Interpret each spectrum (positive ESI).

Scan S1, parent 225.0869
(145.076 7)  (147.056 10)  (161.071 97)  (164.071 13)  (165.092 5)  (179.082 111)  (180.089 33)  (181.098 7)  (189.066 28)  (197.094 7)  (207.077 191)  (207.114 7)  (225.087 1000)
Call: C10H13N2O4+; most likely C10H12N2O4 as [M+H]+. No structure assigned. Elutes at 229 s.
Candidates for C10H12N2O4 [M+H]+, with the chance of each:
  3-[5-(2-carboxyethyl)pyrazin-2-yl]propanoic acid, O=C(O)CCc1cnc(CCC(=O)O)cn1: 0.23
  other: 0.77
Annotated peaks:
  147.056 C8H7N2O+ (C2H6O3 lost)
  161.071 C9H9N2O+ (CH2O2 + H2O lost)
  164.071 C9H10NO2+ (CH3NO2 lost)
  179.082 C9H11N2O2+ (CH2O2 lost)
  180.089 C9H12N2O2+•
  189.066 C10H9N2O2+ (2 H2O lost)
  207.077 C10H11N2O3+ (H2O lost)
  225.087 C10H13N2O4+ (precursor)

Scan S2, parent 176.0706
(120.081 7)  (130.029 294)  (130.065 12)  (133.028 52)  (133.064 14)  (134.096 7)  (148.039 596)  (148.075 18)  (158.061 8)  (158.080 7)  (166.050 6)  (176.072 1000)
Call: The ion is C10H10NO2+. Elutes at 115 s.
Annotated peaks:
  133.028 C8H5O2+ (C2H5N lost)
  148.039 C8H6NO2+ (C2H4 lost)
  176.072 C10H10NO2+ (precursor)

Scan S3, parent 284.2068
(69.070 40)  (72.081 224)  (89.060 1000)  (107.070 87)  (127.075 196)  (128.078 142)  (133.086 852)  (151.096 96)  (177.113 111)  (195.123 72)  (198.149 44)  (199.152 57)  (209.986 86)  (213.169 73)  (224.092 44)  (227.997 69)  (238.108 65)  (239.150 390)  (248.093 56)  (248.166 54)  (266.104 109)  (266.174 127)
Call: The ion is C12H30NO6+. Elutes at 170 s.
Annotated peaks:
  69.070 C5H9+
  89.060 C4H9O2+
  107.070 C4H11O3+
  127.075 C7H11O2+
  133.086 C6H13O3+
  151.096 C6H15O4+
  195.123 C8H19O5+ (C4H11NO lost)
  198.149 C11H20NO2+ (CH10O4 lost)
  239.150 C10H23O6+ (C2H7N lost)

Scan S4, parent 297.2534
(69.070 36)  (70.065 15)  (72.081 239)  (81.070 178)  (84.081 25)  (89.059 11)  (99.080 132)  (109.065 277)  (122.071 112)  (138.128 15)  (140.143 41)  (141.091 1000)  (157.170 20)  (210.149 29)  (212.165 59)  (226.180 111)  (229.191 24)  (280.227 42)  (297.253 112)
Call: The ion is C17H33N2O2+. Elutes at 249 s.
Annotated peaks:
  72.081 C4H10N+
  81.070 C6H9+
  99.080 C6H11O+
  109.065 C7H9O+
  140.143 C9H18N+
  141.091 C8H13O2+
  212.165 C12H22NO2+ (C5H11N lost)
  226.180 C13H24NO2+ (C4H9N lost)
  280.227 C17H30NO2+ (NH3 lost)
  297.253 C17H33N2O2+ (precursor)

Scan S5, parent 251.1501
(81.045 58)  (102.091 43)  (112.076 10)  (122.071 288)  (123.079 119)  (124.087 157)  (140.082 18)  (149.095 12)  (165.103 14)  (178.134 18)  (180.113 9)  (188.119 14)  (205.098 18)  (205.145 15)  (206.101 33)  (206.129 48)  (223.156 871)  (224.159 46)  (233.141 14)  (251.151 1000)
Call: C12H19N4O2+; most likely C12H18N4O2 as [M+H]+. No structure assigned. Elutes at 72 s.
Candidates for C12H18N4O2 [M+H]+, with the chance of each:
  CC(=CCCO)N(C=O)Cc1cnc(C)nc1N: 0.19
  CCC(=O)C(C)N(C=O)Cc1cnc(C)nc1N (in silico): 0.09
  other: 0.72
Annotated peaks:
  81.045 C4H5N2+
  102.091 C5H12NO+
  122.071 C6H8N3+
  123.079 C6H9N3+•
  124.087 C6H10N3+
  206.129 C11H16N3O+ (CH3NO lost)
  223.156 C11H19N4O+ (CO lost)
  251.151 C12H19N4O2+ (precursor)

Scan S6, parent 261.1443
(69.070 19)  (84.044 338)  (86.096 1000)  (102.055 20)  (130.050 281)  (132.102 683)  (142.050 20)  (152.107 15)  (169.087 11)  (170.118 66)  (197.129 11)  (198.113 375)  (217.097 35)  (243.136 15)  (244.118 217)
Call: [M+H]+ of gamma-Glutamylleucine (C11H20N2O5); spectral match. CC(C)CC(NC(=O)CCC(N)C(=O)O)C(=O)O Isomers are not excluded. Elutes at 147 s.
Annotated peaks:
  84.044 C4H6NO+
  86.096 C5H12N+
  102.055 C4H8NO2+
  130.050 C5H8NO3+
  132.102 C6H14NO2+
  142.050 C6H8NO3+
  152.107 C9H14NO+
  170.118 C9H16NO2+ (C2H5NO3 lost)
  198.113 C10H16NO3+ (CH5NO2 lost)
  244.118 C11H18NO5+ (NH3 lost)

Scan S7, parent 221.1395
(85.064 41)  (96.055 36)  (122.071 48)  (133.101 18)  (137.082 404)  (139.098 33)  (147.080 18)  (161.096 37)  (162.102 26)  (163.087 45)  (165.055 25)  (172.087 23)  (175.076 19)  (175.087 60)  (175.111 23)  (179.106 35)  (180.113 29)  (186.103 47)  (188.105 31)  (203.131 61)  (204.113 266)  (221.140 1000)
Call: Best ion formula, uncertain: C11H17N4O+. Elutes at 64 s.
Annotated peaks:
  85.064 C5H9O+
  96.055 C4H6N3+
  122.071 C6H8N3+ (C5H9NO lost)
  137.082 C6H9N4+ (C5H8O lost)
  139.098 C6H11N4+ (C5H6O lost)
  162.102 C9H12N3+ (C2H5NO lost)
  163.087 C9H11N2O+ (C2H6N2 lost)
  172.087 C10H10N3+ (CH7NO lost)
  175.087 C10H11N2O+ (CH6N2 lost)
  180.113 C9H14N3O+ (C2H3N lost)
  186.103 C11H12N3+ (H2O + NH3 lost)
  204.113 C11H14N3O+ (NH3 lost)
  221.140 C11H17N4O+ (precursor)

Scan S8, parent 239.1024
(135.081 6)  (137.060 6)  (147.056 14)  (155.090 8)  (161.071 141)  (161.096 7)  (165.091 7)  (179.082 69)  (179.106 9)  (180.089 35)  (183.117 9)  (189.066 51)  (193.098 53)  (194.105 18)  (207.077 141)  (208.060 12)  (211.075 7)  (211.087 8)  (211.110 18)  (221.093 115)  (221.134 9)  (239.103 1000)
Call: C11H15N2O4+; most likely C11H14N2O4 as [M+H]+. No structure assigned. Elutes at 297 s.
Annotated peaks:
  137.060 C8H9O2+
  161.071 C9H9N2O+ (C2H6O3 lost)
  165.091 C10H13O2+ (CH2N2O2 lost)
  179.082 C9H11N2O2+ (C2H4O2 lost)
  180.089 C9H12N2O2+•
  189.066 C10H9N2O2+ (CH6O2 lost)
  193.098 C10H13N2O2+ (CH2O2 lost)
  194.105 C10H14N2O2+•
  207.077 C10H11N2O3+ (CH4O lost)
  208.060 C10H10NO4+ (CH5N lost)
  221.093 C11H13N2O3+ (H2O lost)
  239.103 C11H15N2O4+ (precursor)

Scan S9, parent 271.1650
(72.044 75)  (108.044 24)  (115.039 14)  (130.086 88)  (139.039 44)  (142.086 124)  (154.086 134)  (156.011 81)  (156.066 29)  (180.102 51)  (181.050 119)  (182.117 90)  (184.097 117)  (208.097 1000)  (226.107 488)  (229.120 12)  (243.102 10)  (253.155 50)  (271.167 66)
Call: C13H23N2O4+; most likely C13H22N2O4 as [M+H]+. No structure assigned. Elutes at 54 s.
Annotated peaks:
  72.044 C3H6NO+
  130.086 C6H12NO2+
  139.039 C7H7O3+
  142.086 C7H12NO2+
  154.086 C8H12NO2+
  180.102 C10H14NO2+ (C3H9NO2 lost)
  182.117 C10H16NO2+ (C3H7NO2 lost)
  184.097 C9H14NO3+ (C4H9NO lost)
  208.097 C11H14NO3+ (C2H9NO lost)
  226.107 C11H16NO4+ (C2H7N lost)
  253.155 C13H21N2O3+ (H2O lost)
  271.167 C13H23N2O4+ (precursor)

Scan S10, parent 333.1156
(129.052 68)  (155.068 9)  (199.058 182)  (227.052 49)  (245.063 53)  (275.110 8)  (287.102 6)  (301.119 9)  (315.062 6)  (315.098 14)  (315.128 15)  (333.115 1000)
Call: C12H22NaO9+; most likely C12H22O9 as [M+Na]+. No structure assigned. Elutes at 165 s.
Candidates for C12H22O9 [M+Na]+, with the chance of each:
  bis[2-(2-hydroxyethoxy)ethyl] 2-hydroxybutanedioate, O=C(CC(O)C(=O)OCCOCCO)OCCOCCO: 0.10
  other: 0.90
Annotated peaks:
  129.052 C4H10NaO3+
  155.068 C6H12NaO3+
  199.058 C7H12NaO5+
  227.052 C8H12NaO6+
  245.063 C8H14NaO7+ (C4H8O2 lost)
  275.110 C10H20NaO7+ (C2H2O2 lost)
  333.115 C12H22NaO9+ (precursor)

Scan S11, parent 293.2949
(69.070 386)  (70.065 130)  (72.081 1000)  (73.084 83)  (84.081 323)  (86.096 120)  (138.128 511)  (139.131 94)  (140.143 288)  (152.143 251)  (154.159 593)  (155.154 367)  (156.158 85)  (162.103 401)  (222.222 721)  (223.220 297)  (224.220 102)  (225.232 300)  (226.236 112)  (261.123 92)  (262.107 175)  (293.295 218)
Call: The ion is C19H37N2+. Elutes at 47 s.
Annotated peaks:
  69.070 C5H9+
  70.065 C4H8N+
  72.081 C4H10N+
  84.081 C5H10N+
  86.096 C5H12N+
  138.128 C9H16N+
  140.143 C9H18N+
  152.143 C10H18N+
  154.159 C10H20N+
  155.154 C9H19N2+
  222.222 C15H28N+ (C4H9N lost)
  225.232 C14H29N2+ (C5H8 lost)
  293.295 C19H37N2+ (precursor)

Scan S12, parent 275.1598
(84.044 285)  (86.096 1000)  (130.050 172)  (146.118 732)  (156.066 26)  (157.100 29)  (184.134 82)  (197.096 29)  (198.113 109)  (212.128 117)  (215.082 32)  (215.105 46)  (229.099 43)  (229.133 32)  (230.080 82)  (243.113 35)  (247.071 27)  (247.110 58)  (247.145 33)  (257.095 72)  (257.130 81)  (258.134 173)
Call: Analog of gamma-Glutamylleucine (CC(C)CC(NC(=O)CCC(N)C(=O)O)C(=O)O); mass difference +14.0157, +CH2. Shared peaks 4, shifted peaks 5. Likely C12H22N2O5, observed as [M+H]+. Most simply one more CH2 (methylated form or homolog), position undetermined. Treat the relationship as a lead only. Elutes at 236 s.
Annotated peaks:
  84.044 C4H6NO+
  86.096 C5H12N+
  130.050 C5H8NO3+
  146.118 C7H16NO2+
  156.066 C7H10NO3+
  184.134 C10H18NO2+ (C2H5NO3 lost)
  198.113 C10H16NO3+ (C2H7NO2 lost)
  212.128 C11H18NO3+ (CH5NO2 lost)
  258.134 C12H20NO5+ (NH3 lost)

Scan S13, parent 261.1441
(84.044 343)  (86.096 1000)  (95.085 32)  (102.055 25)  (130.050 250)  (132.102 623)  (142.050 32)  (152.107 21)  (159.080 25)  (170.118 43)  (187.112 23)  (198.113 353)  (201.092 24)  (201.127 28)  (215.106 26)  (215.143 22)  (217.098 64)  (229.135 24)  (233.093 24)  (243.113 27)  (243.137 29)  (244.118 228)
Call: gamma-Glutamylleucine, C11H20N2O5, [M+H]+, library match (level 2). SMILES O=C(O)C(CC(C)C)NC(=O)CCC(N)C(=O)O Regioisomers cannot be ruled out by MS2. Belongs to Carboxylic acids and derivatives. Elutes at 101 s.
Annotated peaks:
  84.044 C4H6NO+
  86.096 C5H12N+
  102.055 C4H8NO2+
  130.050 C5H8NO3+
  132.102 C6H14NO2+
  142.050 C6H8NO3+
  152.107 C9H14NO+
  170.118 C9H16NO2+ (C2H5NO3 lost)
  198.113 C10H16NO3+ (CH5NO2 lost)
  244.118 C11H18NO5+ (NH3 lost)

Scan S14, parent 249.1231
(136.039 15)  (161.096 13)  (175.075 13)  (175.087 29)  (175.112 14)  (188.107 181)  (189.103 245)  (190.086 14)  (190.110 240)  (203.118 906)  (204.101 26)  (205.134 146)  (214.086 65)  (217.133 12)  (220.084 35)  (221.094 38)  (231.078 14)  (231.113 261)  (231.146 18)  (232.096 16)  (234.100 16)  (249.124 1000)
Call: C13H17N2O3+; most likely C13H16N2O3 as [M+H]+. No structure assigned. Elutes at 232 s.
Annotated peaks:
  188.107 C12H14NO+ (CH3NO2 lost)
  189.103 C11H13N2O+ (C2H4O2 lost)
  190.110 C11H14N2O+•
  203.118 C12H15N2O+ (CH2O2 lost)
  205.134 C12H17N2O+ (CO2 lost)
  214.086 C13H12NO2+ (H2O + NH3 lost)
  231.113 C13H15N2O2+ (H2O lost)
  249.124 C13H17N2O3+ (precursor)

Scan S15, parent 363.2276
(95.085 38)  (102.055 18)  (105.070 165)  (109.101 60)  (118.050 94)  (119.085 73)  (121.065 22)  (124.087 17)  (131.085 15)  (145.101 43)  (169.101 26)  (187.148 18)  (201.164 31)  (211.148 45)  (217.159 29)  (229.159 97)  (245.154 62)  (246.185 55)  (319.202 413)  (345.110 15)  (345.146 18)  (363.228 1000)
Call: Best ion formula, uncertain: C20H31N2O4+. Elutes at 297 s.
Annotated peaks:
  95.085 C7H11+
  102.055 C4H8NO2+
  105.070 C8H9+
  109.101 C8H13+
  118.050 C4H8NO3+
  119.085 C9H11+
  121.065 C8H9O+
  145.101 C11H13+
  169.101 C13H13+
  187.148 C14H19+
  201.164 C15H21+
  211.148 C16H19+
  217.159 C15H21O+
  229.159 C16H21O+
  245.154 C16H21O2+
  246.185 C16H24NO+
  319.202 C18H27N2O3+ (C2H4O lost)
  363.228 C20H31N2O4+ (precursor)

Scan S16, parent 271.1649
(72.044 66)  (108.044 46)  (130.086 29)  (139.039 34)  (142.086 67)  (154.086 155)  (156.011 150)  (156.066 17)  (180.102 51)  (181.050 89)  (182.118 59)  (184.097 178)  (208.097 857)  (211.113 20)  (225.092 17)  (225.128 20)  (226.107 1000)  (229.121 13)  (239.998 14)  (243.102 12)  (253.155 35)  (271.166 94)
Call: C13H23N2O4+; most likely C13H22N2O4 as [M+H]+. No structure assigned. Elutes at 136 s.
Annotated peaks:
  72.044 C3H6NO+
  108.044 C6H6NO+
  142.086 C7H12NO2+
  154.086 C8H12NO2+
  180.102 C10H14NO2+ (C3H9NO2 lost)
  182.118 C10H16NO2+ (C3H7NO2 lost)
  184.097 C9H14NO3+ (C4H9NO lost)
  208.097 C11H14NO3+ (C2H9NO lost)
  226.107 C11H16NO4+ (C2H7N lost)
  271.166 C13H23N2O4+ (precursor)

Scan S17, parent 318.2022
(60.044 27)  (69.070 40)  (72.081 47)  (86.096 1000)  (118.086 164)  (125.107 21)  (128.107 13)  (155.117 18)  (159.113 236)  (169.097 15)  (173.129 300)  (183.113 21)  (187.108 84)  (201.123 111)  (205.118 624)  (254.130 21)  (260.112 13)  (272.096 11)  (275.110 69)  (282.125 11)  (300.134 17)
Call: C14H28N3O5+; most likely C14H27N3O5 as [M+H]+. No structure assigned. Class: Polypeptides. Elutes at 217 s.
Candidates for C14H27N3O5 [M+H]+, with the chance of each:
  Ile-Ser-Val, CCC(C)C(N)C(=O)NC(CO)C(=O)NC(C(=O)O)C(C)C: 0.44
  other: 0.56
Annotated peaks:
  69.070 C5H9+
  72.081 C4H10N+
  86.096 C5H12N+
  118.086 C5H12NO2+
  159.113 C7H15N2O2+
  173.129 C8H17N2O2+
  187.108 C8H15N2O3+
  201.123 C9H17N2O3+
  205.118 C8H17N2O4+

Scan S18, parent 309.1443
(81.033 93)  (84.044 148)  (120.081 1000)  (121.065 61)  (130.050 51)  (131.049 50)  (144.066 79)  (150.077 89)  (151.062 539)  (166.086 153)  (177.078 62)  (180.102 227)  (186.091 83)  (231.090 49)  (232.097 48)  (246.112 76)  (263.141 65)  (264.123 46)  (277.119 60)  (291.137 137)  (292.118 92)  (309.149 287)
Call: C15H21N2O5+; most likely C15H20N2O5 as [M+H]+. No structure assigned. Class: Carboxylic acids and derivatives. Elutes at 238 s.
Candidates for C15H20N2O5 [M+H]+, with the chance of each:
  COC(=O)C(Cc1ccccc1)NC(=O)CCC(N)C(=O)O (in silico): 0.15
  other: 0.85
Annotated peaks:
  81.033 C5H5O+
  84.044 C4H6NO+
  120.081 C8H10N+
  121.065 C8H9O+
  130.050 C5H8NO3+
  131.049 C9H7O+
  144.066 C6H10NO3+
  166.086 C9H12NO2+
  180.102 C10H14NO2+
  186.091 C12H12NO+
  232.097 C13H14NO3+ (C2H7NO2 lost)
  246.112 C14H16NO3+ (CH5NO2 lost)
  264.123 C14H18NO4+ (CH3NO lost)
  277.119 C14H17N2O4+ (CH4O lost)
  292.118 C15H18NO5+ (NH3 lost)

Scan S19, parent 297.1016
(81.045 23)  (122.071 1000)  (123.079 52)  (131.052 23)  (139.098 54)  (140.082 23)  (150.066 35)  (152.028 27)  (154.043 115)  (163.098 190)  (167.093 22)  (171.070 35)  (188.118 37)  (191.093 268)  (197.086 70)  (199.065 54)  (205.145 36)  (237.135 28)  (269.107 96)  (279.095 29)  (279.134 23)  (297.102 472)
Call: C12H17N4O3S+; most likely C12H16N4O3S as [M+H]+. No structure assigned. Elutes at 82 s.
Annotated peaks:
  122.071 C6H8N3+
  139.098 C6H11N4+
  154.043 C6H8N3S+
  163.098 C8H11N4+
  191.093 C9H11N4O+
  197.086 C8H13N4S+
  199.065 C7H11N4OS+ (C5H6O2 lost)
  269.107 C11H17N4O2S+ (CO lost)
  297.102 C12H17N4O3S+ (precursor)

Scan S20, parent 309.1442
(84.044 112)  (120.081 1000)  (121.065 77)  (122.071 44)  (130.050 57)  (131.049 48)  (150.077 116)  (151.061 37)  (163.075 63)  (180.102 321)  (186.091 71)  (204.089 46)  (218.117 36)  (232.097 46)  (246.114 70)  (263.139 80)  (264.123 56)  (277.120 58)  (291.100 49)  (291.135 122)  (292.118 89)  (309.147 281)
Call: C15H21N2O5+; most likely C15H20N2O5 as [M+H]+. No structure assigned. Class: Carboxylic acids and derivatives. Elutes at 261 s.
Candidates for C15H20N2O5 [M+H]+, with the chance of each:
  COC(=O)C(Cc1ccccc1)NC(=O)CCC(N)C(=O)O (in silico): 0.23
  other: 0.77
Annotated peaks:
  84.044 C4H6NO+
  120.081 C8H10N+
  121.065 C8H9O+
  130.050 C5H8NO3+
  131.049 C9H7O+
  163.075 C10H11O2+
  180.102 C10H14NO2+
  186.091 C12H12NO+
  232.097 C13H14NO3+ (C2H7NO2 lost)
  263.139 C14H19N2O3+ (CH2O2 lost)
  264.123 C14H18NO4+ (CH3NO lost)
  292.118 C15H18NO5+ (NH3 lost)
  309.147 C15H21N2O5+ (precursor)

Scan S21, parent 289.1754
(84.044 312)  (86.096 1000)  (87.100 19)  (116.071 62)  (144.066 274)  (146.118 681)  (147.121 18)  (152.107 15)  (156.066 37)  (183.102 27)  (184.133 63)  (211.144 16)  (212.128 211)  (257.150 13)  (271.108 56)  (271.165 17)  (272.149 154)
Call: C13H25N2O5+; most likely C13H24N2O5 as [M+H]+. No structure assigned. Elutes at 299 s.
Candidates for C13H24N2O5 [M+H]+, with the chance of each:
  COC(=O)C(N)CCC(=O)NC(CC(C)C)C(=O)OC (in silico): 0.13
  other: 0.87
Annotated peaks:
  84.044 C4H6NO+
  86.096 C5H12N+
  116.071 C5H10NO2+
  144.066 C6H10NO3+
  146.118 C7H16NO2+
  184.133 C10H18NO2+
  212.128 C11H18NO3+ (C2H7NO2 lost)
  272.149 C13H22NO5+ (NH3 lost)

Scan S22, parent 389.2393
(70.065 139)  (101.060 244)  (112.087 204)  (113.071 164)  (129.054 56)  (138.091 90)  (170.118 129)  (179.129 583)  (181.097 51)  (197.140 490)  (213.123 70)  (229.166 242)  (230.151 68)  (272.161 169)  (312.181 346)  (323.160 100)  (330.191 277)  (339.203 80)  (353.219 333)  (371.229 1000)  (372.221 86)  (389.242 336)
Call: C17H33N4O6+; most likely C17H32N4O6 as [M+H]+. No structure assigned. Elutes at 321 s.
Annotated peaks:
  70.065 C4H8N+
  101.060 C5H9O2+
  112.087 C5H10N3+
  113.071 C5H9N2O+
  129.054 C6H9O3+
  138.091 C8H12NO+
  170.118 C9H16NO2+
  179.129 C9H15N4+
  181.097 C9H13N2O2+
  197.140 C9H17N4O+
  213.123 C10H17N2O3+
  229.166 C10H21N4O2+
  272.161 C12H22N3O4+
  312.181 C16H26NO5+ (CH7N3O lost)
  330.191 C16H28NO6+ (CH5N3 lost)
  339.203 C16H27N4O4+ (CH6O2 lost)
  353.219 C17H29N4O4+ (2 H2O lost)
  371.229 C17H31N4O5+ (H2O lost)
  389.242 C17H33N4O6+ (precursor)

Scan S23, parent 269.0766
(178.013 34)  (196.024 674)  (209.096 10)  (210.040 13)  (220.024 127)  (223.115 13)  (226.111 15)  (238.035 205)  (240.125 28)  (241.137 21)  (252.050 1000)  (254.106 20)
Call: Best ion formula, uncertain: C11H13N2O6+. Elutes at 324 s.
Annotated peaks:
  196.024 C8H6NO5+ (C3H7NO lost)
  220.024 C10H6NO5+ (CH7NO lost)
  238.035 C10H8NO6+ (CH5N lost)
  252.050 C11H10NO6+ (NH3 lost)

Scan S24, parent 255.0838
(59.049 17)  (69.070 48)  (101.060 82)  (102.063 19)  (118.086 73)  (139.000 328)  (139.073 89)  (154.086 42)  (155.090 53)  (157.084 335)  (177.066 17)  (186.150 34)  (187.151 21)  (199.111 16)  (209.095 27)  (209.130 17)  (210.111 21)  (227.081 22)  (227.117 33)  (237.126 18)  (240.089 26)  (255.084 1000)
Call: C10H16NaO6+; most likely C10H16O6 as [M+Na]+. No structure assigned. Elutes at 272 s.
Candidates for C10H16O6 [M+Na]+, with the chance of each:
  4-[2,2-bis(hydroxymethyl)butoxy]-4-oxobut-2-enoic acid, CCC(CO)(CO)COC(=O)C=CC(=O)O: 0.18
  other: 0.82
Annotated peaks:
  59.049 C3H7O+
  69.070 C5H9+
  101.060 C5H9O2+
  139.000 C4H4NaO4+
  139.073 C6H12NaO2+
  157.084 C6H14NaO3+ (C4H2O3 lost)
  255.084 C10H16NaO6+ (precursor)

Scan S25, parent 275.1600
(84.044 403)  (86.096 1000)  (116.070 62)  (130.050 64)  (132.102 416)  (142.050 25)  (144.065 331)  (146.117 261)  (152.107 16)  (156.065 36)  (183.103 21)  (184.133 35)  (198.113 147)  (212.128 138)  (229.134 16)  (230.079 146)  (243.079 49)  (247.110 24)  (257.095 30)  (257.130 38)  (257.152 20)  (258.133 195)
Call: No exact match. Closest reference: gamma-Glutamylleucine, CC(C)CC(NC(=O)CCC(N)C(=O)O)C(=O)O ([M+H]+ 261.1445), shifted by +14.0157 (+CH2). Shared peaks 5, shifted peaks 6. That gives C12H22N2O5 ([M+H]+). Reads as one more CH2 (methylated form or homolog). The scaffold is a hypothesis. Elutes at 210 s.
Annotated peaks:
  84.044 C4H6NO+
  86.096 C5H12N+
  116.070 C5H10NO2+
  130.050 C5H8NO3+
  132.102 C6H14NO2+
  142.050 C6H8NO3+
  144.065 C6H10NO3+
  146.117 C7H16NO2+
  152.107 C9H14NO+
  156.065 C7H10NO3+
  184.133 C10H18NO2+ (C2H5NO3 lost)
  198.113 C10H16NO3+ (C2H7NO2 lost)
  212.128 C11H18NO3+ (CH5NO2 lost)
  258.133 C12H20NO5+ (NH3 lost)

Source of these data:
Source given for the study: environmental samples
Acquired on: Q Exactive
Preparation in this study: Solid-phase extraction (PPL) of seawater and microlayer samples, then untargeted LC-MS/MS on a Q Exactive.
Extract: solid-phase extraction (PPL)
Setting: seaspray mesocosm
Material: total organic matter
Dataset: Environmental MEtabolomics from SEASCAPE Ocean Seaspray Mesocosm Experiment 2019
Keywords: Environmental Metabolomics, Seaspray Aerosol, DOM, Dissolved Organic Matter, Exometabolome
Accession: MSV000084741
